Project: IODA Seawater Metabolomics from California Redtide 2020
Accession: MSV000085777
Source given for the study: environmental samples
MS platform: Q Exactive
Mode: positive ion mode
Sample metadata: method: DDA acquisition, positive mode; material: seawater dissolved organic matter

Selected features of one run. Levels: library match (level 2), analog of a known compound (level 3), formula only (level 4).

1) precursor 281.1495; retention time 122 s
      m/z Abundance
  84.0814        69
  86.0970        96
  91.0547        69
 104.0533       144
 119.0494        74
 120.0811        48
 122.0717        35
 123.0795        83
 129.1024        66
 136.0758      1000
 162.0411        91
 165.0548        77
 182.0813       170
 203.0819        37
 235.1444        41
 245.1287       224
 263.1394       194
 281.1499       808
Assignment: Ion C14H21N2O4+, likely [M+H]+ of C14H20N2O4; structure open.
Peak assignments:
  281.1499 precursor
  263.1394 C14H19N2O3+ (loss of H2O)
  245.1287 C14H17N2O2+ (loss of 2 H2O)
  235.1444 C13H19N2O2+ (loss of CH2O2)
  182.0813 C9H12NO3+ (loss of C5H9NO)
  165.0548 C9H9O3+
  136.0758 C8H10NO+
  129.1024 C6H13N2O+
  120.0811 C8H10N+
  119.0494 C8H7O+
  91.0547 C7H7+
  86.0970 C5H12N+
  84.0814 C5H10N+

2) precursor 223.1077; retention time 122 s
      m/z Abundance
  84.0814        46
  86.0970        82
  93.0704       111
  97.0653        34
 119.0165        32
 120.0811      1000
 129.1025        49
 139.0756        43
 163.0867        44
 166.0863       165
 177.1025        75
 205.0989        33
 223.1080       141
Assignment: Ion formula C11H15N2O3+; adduct and structure open.
Peak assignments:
  223.1080 precursor
  177.1025 C10H13N2O+ (loss of CH2O2)
  166.0863 C9H12NO2+ (loss of C2H3NO)
  163.0867 C9H11N2O+ (loss of C2H4O2)
  139.0756 C8H11O2+ (loss of C3H4N2O)
  120.0811 C8H10N+
  93.0704 C7H9+
  86.0970 C5H12N+
  84.0814 C5H10N+

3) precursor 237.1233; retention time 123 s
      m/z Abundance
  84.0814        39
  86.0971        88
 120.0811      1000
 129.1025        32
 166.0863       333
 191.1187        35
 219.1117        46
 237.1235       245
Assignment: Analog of Glycyl-L-phenylalanine (NCC(=O)NC(Cc1ccccc1)C(=O)O); mass difference +14.0157, +CH2. 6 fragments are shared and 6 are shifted. That gives C12H16N2O3 ([M+H]+). Probably one more CH2 (methylated form or homolog); the site is not known. The formula is firmer than the structure.
Peak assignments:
  237.1235 precursor
  191.1187 C11H15N2O+ (loss of CH2O2)
  166.0863 C9H12NO2+ (loss of C3H5NO)
  129.1025 C6H13N2O+
  120.0811 C8H10N+
  86.0971 C5H12N+
  84.0814 C5H10N+

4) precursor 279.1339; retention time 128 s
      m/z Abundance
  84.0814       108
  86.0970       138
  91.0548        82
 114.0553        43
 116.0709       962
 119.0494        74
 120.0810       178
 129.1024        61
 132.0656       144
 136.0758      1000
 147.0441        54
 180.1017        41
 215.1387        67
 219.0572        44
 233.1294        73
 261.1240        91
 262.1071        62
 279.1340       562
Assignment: Level 3: C14H18N2O4 | [M+H]+ | tyrosyl-proline or isomer | NC(Cc1ccc(O)cc1)C(=O)N1CCCC1C(=O)O.
Peak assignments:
  279.1340 precursor
  262.1071 C14H16NO4+ (loss of NH3)
  147.0441 C9H7O2+
  136.0758 C8H10NO+
  132.0656 C5H10NO3+
  120.0810 C8H10N+
  119.0494 C8H7O+
  116.0709 C5H10NO2+
  114.0553 C5H8NO2+
  91.0548 C7H7+
  86.0970 C5H12N+
  84.0814 C5H10N+

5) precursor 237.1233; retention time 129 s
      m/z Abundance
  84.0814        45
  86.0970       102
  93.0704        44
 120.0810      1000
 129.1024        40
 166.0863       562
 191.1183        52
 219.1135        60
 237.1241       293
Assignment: Ion C12H17N2O3+, likely [M+H]+ of C12H16N2O3; structure open. Class: Carboxylic acids and derivatives.
Peak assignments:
  237.1241 precursor
  219.1135 C12H15N2O2+ (loss of H2O)
  191.1183 C11H15N2O+ (loss of CH2O2)
  166.0863 C9H12NO2+ (loss of C3H5NO)
  120.0810 C8H10N+
  93.0704 C7H9+
  86.0970 C5H12N+
  84.0814 C5H10N+
Chance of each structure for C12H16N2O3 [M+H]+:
  Ala-phe, CC(N)C(=O)NC(Cc1ccccc1)C(=O)O, p=30%
  not listed, p=70%

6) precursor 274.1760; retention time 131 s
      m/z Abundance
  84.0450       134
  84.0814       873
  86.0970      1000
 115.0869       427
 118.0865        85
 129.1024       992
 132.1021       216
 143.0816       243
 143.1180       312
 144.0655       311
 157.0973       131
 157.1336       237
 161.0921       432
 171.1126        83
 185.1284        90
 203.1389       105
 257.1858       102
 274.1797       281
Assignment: Ion C12H24N3O4+, likely [M+H]+ of C12H23N3O4; structure open.
Peak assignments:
  274.1797 precursor
  203.1389 C9H19N2O3+ (loss of C3H5NO)
  185.1284 C9H17N2O2+ (loss of C3H7NO2)
  171.1126 C8H15N2O2+
  161.0921 C6H13N2O3+
  157.1336 C8H17N2O+
  157.0973 C7H13N2O2+
  144.0655 C6H10NO3+
  143.1180 C7H15N2O+
  143.0816 C6H11N2O2+
  132.1021 C6H14NO2+
  129.1024 C6H13N2O+
  118.0865 C5H12NO2+
  115.0869 C5H11N2O+
  86.0970 C5H12N+
  84.0814 C5H10N+
  84.0450 C4H6NO+

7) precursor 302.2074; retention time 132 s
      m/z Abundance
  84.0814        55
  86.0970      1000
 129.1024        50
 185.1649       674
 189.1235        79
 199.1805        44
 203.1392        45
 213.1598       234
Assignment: Ion C14H28N3O4+, likely [M+H]+ of C14H27N3O4; structure open.
Peak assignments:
  213.1598 C11H21N2O2+ (loss of C3H7NO2)
  203.1392 C9H19N2O3+ (loss of C5H9NO)
  199.1805 C11H23N2O+
  189.1235 C8H17N2O3+
  185.1649 C10H21N2O+
  129.1024 C6H13N2O+
  86.0970 C5H12N+
  84.0814 C5H10N+

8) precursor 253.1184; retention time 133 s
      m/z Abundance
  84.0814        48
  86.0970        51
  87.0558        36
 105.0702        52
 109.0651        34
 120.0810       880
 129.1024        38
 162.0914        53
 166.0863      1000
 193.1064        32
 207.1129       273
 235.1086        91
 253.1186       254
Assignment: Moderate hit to Ser-phe, NC(CO)C(=O)NC(Cc1ccccc1)C(=O)O; C12H16N2O4 as [M+H]+. The formula is firmer than the structure.
Peak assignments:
  253.1186 precursor
  235.1086 C12H15N2O3+ (loss of H2O)
  207.1129 C11H15N2O2+ (loss of CH2O2)
  166.0863 C9H12NO2+ (loss of C3H5NO2)
  162.0914 C10H12NO+ (loss of C2H5NO3)
  129.1024 C6H13N2O+
  120.0810 C8H10N+
  105.0702 C8H9+
  87.0558 C3H7N2O+
  86.0970 C5H12N+
  84.0814 C5H10N+

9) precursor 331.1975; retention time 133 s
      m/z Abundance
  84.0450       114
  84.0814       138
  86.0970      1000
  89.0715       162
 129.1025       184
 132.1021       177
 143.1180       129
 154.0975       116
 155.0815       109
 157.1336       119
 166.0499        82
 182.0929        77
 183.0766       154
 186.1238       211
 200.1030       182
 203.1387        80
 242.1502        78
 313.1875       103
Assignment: Ion C14H27N4O5+, likely [M+H]+ of C14H26N4O5; structure open.
Peak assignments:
  313.1875 C14H25N4O4+ (loss of H2O)
  242.1502 C11H20N3O3+ (loss of C3H7NO2)
  203.1387 C9H19N2O3+
  200.1030 C8H14N3O3+
  186.1238 C8H16N3O2+
  183.0766 C8H11N2O3+
  182.0929 C8H12N3O2+
  166.0499 C8H8NO3+
  157.1336 C8H17N2O+
  155.0815 C7H11N2O2+
  154.0975 C7H12N3O+
  143.1180 C7H15N2O+
  132.1021 C6H14NO2+
  129.1025 C6H13N2O+
  89.0715 C3H9N2O+
  86.0970 C5H12N+
  84.0814 C5H10N+
  84.0450 C4H6NO+

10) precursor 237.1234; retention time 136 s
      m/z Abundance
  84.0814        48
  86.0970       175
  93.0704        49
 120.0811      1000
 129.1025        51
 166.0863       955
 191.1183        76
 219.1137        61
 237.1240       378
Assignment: Ion C12H17N2O3+, likely [M+H]+ of C12H16N2O3; structure open.
Peak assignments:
  237.1240 precursor
  219.1137 C12H15N2O2+ (loss of H2O)
  191.1183 C11H15N2O+ (loss of CH2O2)
  166.0863 C9H12NO2+ (loss of C3H5NO)
  129.1025 C6H13N2O+
  120.0811 C8H10N+
  93.0704 C7H9+
  86.0970 C5H12N+
  84.0814 C5H10N+
Chance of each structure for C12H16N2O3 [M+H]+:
  Ala-phe, CC(N)C(=O)NC(Cc1ccccc1)C(=O)O, p=30%
  not listed, p=70%

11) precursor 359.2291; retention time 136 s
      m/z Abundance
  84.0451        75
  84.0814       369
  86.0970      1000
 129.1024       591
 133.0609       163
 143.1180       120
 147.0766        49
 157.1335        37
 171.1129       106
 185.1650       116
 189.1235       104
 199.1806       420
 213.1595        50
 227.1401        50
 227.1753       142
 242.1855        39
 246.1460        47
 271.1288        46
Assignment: Ion C16H31N4O5+, likely [M+H]+ of C16H30N4O5; structure open. Class: Polypeptides.
Peak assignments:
  271.1288 C12H19N2O5+ (loss of C4H12N2)
  246.1460 C10H20N3O4+
  227.1753 C12H23N2O2+
  227.1401 C11H19N2O3+
  213.1595 C11H21N2O2+
  199.1806 C11H23N2O+
  189.1235 C8H17N2O3+
  185.1650 C10H21N2O+
  171.1129 C8H15N2O2+
  147.0766 C5H11N2O3+
  143.1180 C7H15N2O+
  133.0609 C4H9N2O3+
  129.1024 C6H13N2O+
  86.0970 C5H12N+
  84.0814 C5H10N+
  84.0451 C4H6NO+

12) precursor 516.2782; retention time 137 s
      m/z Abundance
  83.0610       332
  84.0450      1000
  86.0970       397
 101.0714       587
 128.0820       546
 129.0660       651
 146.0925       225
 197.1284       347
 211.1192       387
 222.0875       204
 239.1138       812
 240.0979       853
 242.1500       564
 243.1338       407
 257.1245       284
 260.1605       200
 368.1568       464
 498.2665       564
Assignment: Ion C21H38N7O8+, likely [M+H]+ of C21H37N7O8; structure open.
Peak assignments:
  498.2665 C21H36N7O7+ (loss of H2O)
  368.1568 C15H22N5O6+
  260.1605 C11H22N3O4+
  243.1338 C11H19N2O4+
  242.1500 C11H20N3O3+
  240.0979 C10H14N3O4+
  222.0875 C10H12N3O3+
  211.1192 C9H15N4O2+
  197.1284 C10H17N2O2+
  146.0925 C5H12N3O2+
  129.0660 C5H9N2O2+
  128.0820 C5H10N3O+
  101.0714 C4H9N2O+
  86.0970 C5H12N+
  84.0450 C4H6NO+
  83.0610 C4H7N2+
Chance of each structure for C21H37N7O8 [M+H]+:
  CC(C)CC(NC(=O)C(CCC(N)=O)NC(=O)C(CCC(N)=O)NC(=O)C(N)CCC(N)=O)C(=O)O (in silico), p=7%
  CCC(C)C(NC(=O)C(CCC(N)=O)NC(=O)C(CCC(N)=O)NC(=O)C(N)CCC(N)=O)C(=O)O (in silico), p=5%
  not listed, p=88%

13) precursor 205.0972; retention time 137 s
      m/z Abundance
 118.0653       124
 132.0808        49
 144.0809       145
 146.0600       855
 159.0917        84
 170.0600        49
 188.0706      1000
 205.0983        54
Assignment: [M+H]+ of Tryptophan (C11H12N2O2); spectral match. c1[nH]c2ccccc2c1CC(N)C(=O)O Could also be O=C(O)CNCc1c[nH]c2ccccc12.
Peak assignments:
  205.0983 precursor
  188.0706 C11H10NO2+ (loss of NH3)
  170.0600 C11H8NO+ (loss of H2O + NH3)
  159.0917 C10H11N2+ (loss of CH2O2)
  146.0600 C9H8NO+ (loss of C2H5NO)
  144.0809 C10H10N+ (loss of CH3NO2)
  132.0808 C9H10N+ (loss of C2H3NO2)
  118.0653 C8H8N+ (loss of C3H5NO2)

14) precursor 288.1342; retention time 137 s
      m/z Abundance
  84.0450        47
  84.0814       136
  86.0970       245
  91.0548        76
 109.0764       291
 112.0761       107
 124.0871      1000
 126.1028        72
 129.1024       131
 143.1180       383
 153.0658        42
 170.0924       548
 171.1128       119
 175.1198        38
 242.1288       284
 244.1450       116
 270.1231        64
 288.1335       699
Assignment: Ion formula C15H18N3O3+; adduct and structure open.
Peak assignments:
  288.1335 precursor
  244.1450 C14H18N3O+ (loss of CO2)
  242.1288 C14H16N3O+ (loss of CH2O2)
  170.0924 C7H12N3O2+
  153.0658 C7H9N2O2+
  129.1024 C6H13N2O+
  126.1028 C6H12N3+
  124.0871 C6H10N3+
  112.0761 C6H10NO+
  109.0764 C6H9N2+
  91.0548 C7H7+
  86.0970 C5H12N+
  84.0814 C5H10N+
  84.0450 C4H6NO+

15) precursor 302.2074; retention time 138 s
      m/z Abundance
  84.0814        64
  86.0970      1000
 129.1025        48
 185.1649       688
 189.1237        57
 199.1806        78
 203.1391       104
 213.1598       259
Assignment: Ion C14H28N3O4+, likely [M+H]+ of C14H27N3O4; structure open. Class: Polypeptides.
Peak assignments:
  213.1598 C11H21N2O2+ (loss of C3H7NO2)
  203.1391 C9H19N2O3+ (loss of C5H9NO)
  199.1806 C11H23N2O+
  189.1237 C8H17N2O3+
  185.1649 C10H21N2O+
  129.1025 C6H13N2O+
  86.0970 C5H12N+
  84.0814 C5H10N+

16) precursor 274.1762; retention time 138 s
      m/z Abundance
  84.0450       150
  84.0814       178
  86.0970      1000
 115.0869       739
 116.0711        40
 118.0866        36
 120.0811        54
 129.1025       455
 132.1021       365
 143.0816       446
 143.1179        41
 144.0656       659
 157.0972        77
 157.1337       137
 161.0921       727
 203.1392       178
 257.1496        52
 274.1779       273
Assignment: Ion C12H24N3O4+, likely [M+H]+ of C12H23N3O4; structure open.
Peak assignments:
  274.1779 precursor
  257.1496 C12H21N2O4+ (loss of NH3)
  203.1392 C9H19N2O3+ (loss of C3H5NO)
  161.0921 C6H13N2O3+
  157.1337 C8H17N2O+
  157.0972 C7H13N2O2+
  144.0656 C6H10NO3+
  143.1179 C7H15N2O+
  143.0816 C6H11N2O2+
  132.1021 C6H14NO2+
  129.1025 C6H13N2O+
  120.0811 C8H10N+
  116.0711 C5H10NO2+
  115.0869 C5H11N2O+
  86.0970 C5H12N+
  84.0814 C5H10N+
  84.0450 C4H6NO+

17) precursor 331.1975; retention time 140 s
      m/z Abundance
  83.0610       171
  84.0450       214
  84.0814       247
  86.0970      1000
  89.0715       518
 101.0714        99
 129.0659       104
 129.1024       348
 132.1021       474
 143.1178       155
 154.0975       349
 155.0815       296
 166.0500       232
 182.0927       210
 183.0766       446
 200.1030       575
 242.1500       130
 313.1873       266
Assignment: Ion C14H27N4O5+, likely [M+H]+ of C14H26N4O5; structure open.
Peak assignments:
  313.1873 C14H25N4O4+ (loss of H2O)
  242.1500 C11H20N3O3+ (loss of C3H7NO2)
  200.1030 C8H14N3O3+
  183.0766 C8H11N2O3+
  182.0927 C8H12N3O2+
  166.0500 C8H8NO3+
  155.0815 C7H11N2O2+
  154.0975 C7H12N3O+
  143.1178 C7H15N2O+
  132.1021 C6H14NO2+
  129.1024 C6H13N2O+
  129.0659 C5H9N2O2+
  101.0714 C4H9N2O+
  89.0715 C3H9N2O+
  86.0970 C5H12N+
  84.0814 C5H10N+
  84.0450 C4H6NO+
  83.0610 C4H7N2+

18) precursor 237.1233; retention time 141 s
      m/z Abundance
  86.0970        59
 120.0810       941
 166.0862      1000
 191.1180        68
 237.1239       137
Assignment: Ion C12H17N2O3+, likely [M+H]+ of C12H16N2O3; structure open.
Peak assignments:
  237.1239 precursor
  191.1180 C11H15N2O+ (loss of CH2O2)
  166.0862 C9H12NO2+ (loss of C3H5NO)
  120.0810 C8H10N+
  86.0970 C5H12N+
Chance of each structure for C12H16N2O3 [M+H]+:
  Ala-phe, CC(N)C(=O)NC(Cc1ccccc1)C(=O)O, p=31%
  not listed, p=69%

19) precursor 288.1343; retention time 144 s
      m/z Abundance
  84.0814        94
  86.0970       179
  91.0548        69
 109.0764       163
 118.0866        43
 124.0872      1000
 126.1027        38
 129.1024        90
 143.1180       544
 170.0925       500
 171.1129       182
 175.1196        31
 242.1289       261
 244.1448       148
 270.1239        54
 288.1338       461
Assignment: Ion formula C15H18N3O3+; adduct and structure open. Class: Carboxylic acids and derivatives.
Peak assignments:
  288.1338 precursor
  270.1239 C15H16N3O2+ (loss of H2O)
  244.1448 C14H18N3O+ (loss of CO2)
  242.1289 C14H16N3O+ (loss of CH2O2)
  170.0925 C7H12N3O2+
  129.1024 C6H13N2O+
  124.0872 C6H10N3+
  118.0866 C5H12NO2+
  109.0764 C6H9N2+
  91.0548 C7H7+
  86.0970 C5H12N+
  84.0814 C5H10N+

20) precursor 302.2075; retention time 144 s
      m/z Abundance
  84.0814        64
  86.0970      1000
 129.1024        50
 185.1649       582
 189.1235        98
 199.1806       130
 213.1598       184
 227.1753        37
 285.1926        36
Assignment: Ion C14H28N3O4+, likely [M+H]+ of C14H27N3O4; structure open.
Peak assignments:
  213.1598 C11H21N2O2+ (loss of C3H7NO2)
  199.1806 C11H23N2O+
  189.1235 C8H17N2O3+
  185.1649 C10H21N2O+
  129.1024 C6H13N2O+
  86.0970 C5H12N+
  84.0814 C5H10N+

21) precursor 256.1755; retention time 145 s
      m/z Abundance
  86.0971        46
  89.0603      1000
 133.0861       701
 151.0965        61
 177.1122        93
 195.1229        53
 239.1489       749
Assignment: pentaethylene glycol, OCCOCCOCCOCCOCCO; C10H22O6, [M+NH4]+. No standard was run.
Peak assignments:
  239.1489 C10H23O6+ (loss of NH3)
  195.1229 C8H19O5+ (*OCCOCCOCCOCCO)
  177.1122 C8H17O4+ (*CCOCCOCCOCCO)
  151.0965 C6H15O4+ (*OCCOCCOCCO)
  89.0603 C4H9O2+ (*CCOCCO)
Chance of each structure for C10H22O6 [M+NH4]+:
  pentaethylene glycol, OCCOCCOCCOCCOCCO, p=91%
  not listed, p=9%

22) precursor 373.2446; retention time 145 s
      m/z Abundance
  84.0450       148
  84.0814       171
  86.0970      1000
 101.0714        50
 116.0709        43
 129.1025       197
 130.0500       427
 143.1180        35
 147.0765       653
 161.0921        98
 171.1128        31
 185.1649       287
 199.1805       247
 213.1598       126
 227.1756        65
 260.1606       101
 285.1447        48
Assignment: Ion C17H33N4O5+, likely [M+H]+ of C17H32N4O5; structure open.
Peak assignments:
  285.1447 C13H21N2O5+ (loss of C4H12N2)
  260.1606 C11H22N3O4+
  227.1756 C12H23N2O2+
  213.1598 C11H21N2O2+
  199.1805 C11H23N2O+
  185.1649 C10H21N2O+
  161.0921 C6H13N2O3+
  147.0765 C5H11N2O3+
  130.0500 C5H8NO3+
  129.1025 C6H13N2O+
  116.0709 C5H10NO2+
  101.0714 C4H9N2O+
  86.0970 C5H12N+
  84.0814 C5H10N+
  84.0450 C4H6NO+

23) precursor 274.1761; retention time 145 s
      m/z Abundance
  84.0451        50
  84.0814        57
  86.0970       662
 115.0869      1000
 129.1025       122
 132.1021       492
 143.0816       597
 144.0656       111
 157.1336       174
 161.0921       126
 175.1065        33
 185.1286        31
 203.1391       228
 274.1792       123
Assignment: Ion C12H24N3O4+, likely [M+H]+ of C12H23N3O4; structure open.
Peak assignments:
  274.1792 precursor
  203.1391 C9H19N2O3+ (loss of C3H5NO)
  161.0921 C6H13N2O3+
  157.1336 C8H17N2O+
  144.0656 C6H10NO3+
  143.0816 C6H11N2O2+
  132.1021 C6H14NO2+
  129.1025 C6H13N2O+
  115.0869 C5H11N2O+
  86.0970 C5H12N+
  84.0814 C5H10N+
  84.0451 C4H6NO+
Chance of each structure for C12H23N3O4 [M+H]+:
  Ala-Ala-Leu, CC(C)CC(NC(=O)C(C)NC(=O)C(C)N)C(=O)O, p=19%
  Ala-Ala-Ile, CCC(C)C(NC(=O)C(C)NC(=O)C(C)N)C(=O)O, p=14%
  not listed, p=67%

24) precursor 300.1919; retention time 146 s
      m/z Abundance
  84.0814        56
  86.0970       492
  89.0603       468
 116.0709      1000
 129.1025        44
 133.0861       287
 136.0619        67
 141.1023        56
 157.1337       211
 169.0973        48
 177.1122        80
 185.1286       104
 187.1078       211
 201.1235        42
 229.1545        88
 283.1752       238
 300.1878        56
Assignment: Ion C14H26N3O4+, likely [M+H]+ of C14H25N3O4; structure open.
Peak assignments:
  229.1545 C11H21N2O3+ (loss of C3H5NO)
  201.1235 C9H17N2O3+ (loss of C5H9NO)
  187.1078 C8H15N2O3+
  185.1286 C9H17N2O2+
  169.0973 C8H13N2O2+
  157.1337 C8H17N2O+
  141.1023 C7H13N2O+
  129.1025 C6H13N2O+
  116.0709 C5H10NO2+
  86.0970 C5H12N+
  84.0814 C5H10N+

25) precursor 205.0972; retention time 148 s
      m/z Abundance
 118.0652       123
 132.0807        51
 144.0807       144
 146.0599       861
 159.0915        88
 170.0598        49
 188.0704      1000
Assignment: Tryptophan, C11H12N2O2, [M+H]+, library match (level 2). SMILES NC(Cc1c[nH]c2ccccc12)C(=O)O The isomer O=C(O)CNCc1c[nH]c2ccccc12 fits about as well.
Peak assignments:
  188.0704 C11H10NO2+ (loss of NH3)
  170.0598 C11H8NO+ (loss of H2O + NH3)
  159.0915 C10H11N2+ (loss of CH2O2)
  146.0599 C9H8NO+ (loss of C2H5NO)
  144.0807 C10H10N+ (loss of CH3NO2)
  132.0807 C9H10N+ (loss of C2H3NO2)
  118.0652 C8H8N+ (loss of C3H5NO2)

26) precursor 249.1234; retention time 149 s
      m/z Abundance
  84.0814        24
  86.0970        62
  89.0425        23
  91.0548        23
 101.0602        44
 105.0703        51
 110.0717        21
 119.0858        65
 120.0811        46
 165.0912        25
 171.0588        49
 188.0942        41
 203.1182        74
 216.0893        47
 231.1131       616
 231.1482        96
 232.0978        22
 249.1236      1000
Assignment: Ion formula C13H17N2O3+; adduct and structure open.
Peak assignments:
  249.1236 precursor
  231.1131 C13H15N2O2+ (loss of H2O)
  203.1182 C12H15N2O+ (loss of CH2O2)
  165.0912 C10H13O2+ (loss of C3H4N2O)
  120.0811 C8H10N+
  119.0858 C9H11+
  105.0703 C8H9+
  101.0602 C5H9O2+
  86.0970 C5H12N+

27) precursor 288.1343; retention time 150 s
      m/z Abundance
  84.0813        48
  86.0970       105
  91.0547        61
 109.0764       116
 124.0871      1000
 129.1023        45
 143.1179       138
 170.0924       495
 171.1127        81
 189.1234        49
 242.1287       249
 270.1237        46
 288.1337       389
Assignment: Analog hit: a known compound | O=C(Cc1ccccc1)NC(Cc1cnc[nH]1)C(=O)O | [M+H]+ | delta +14.0157 | +CH2. (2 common, 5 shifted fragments) Formula C15H17N3O3, [M+H]+. Suggests one more CH2 (methylated form or homolog). The formula is firmer than the structure.
Peak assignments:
  288.1337 precursor
  270.1237 C15H16N3O2+ (loss of H2O)
  242.1287 C14H16N3O+ (loss of CH2O2)
  170.0924 C7H12N3O2+
  124.0871 C6H10N3+
  109.0764 C6H9N2+
  91.0547 C7H7+

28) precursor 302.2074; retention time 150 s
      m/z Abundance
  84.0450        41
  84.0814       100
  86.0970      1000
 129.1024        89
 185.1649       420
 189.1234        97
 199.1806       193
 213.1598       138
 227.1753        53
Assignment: Ion C14H28N3O4+, likely [M+H]+ of C14H27N3O4; structure open.
Peak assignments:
  227.1753 C12H23N2O2+ (loss of C2H5NO2)
  213.1598 C11H21N2O2+ (loss of C3H7NO2)
  199.1806 C11H23N2O+
  189.1234 C8H17N2O3+
  185.1649 C10H21N2O+
  129.1024 C6H13N2O+
  86.0970 C5H12N+
  84.0814 C5H10N+
  84.0450 C4H6NO+

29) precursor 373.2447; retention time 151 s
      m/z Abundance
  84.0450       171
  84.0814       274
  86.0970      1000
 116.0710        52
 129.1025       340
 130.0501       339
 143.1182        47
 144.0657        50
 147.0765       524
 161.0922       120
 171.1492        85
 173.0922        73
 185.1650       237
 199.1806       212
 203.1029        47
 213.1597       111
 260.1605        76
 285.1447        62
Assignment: Ion C17H33N4O5+, likely [M+H]+ of C17H32N4O5; structure open.
Peak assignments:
  285.1447 C13H21N2O5+ (loss of C4H12N2)
  260.1605 C11H22N3O4+
  213.1597 C11H21N2O2+
  203.1029 C8H15N2O4+
  199.1806 C11H23N2O+
  185.1650 C10H21N2O+
  173.0922 C7H13N2O3+
  171.1492 C9H19N2O+
  161.0922 C6H13N2O3+
  147.0765 C5H11N2O3+
  144.0657 C6H10NO3+
  143.1182 C7H15N2O+
  130.0501 C5H8NO3+
  129.1025 C6H13N2O+
  116.0710 C5H10NO2+
  86.0970 C5H12N+
  84.0814 C5H10N+
  84.0450 C4H6NO+
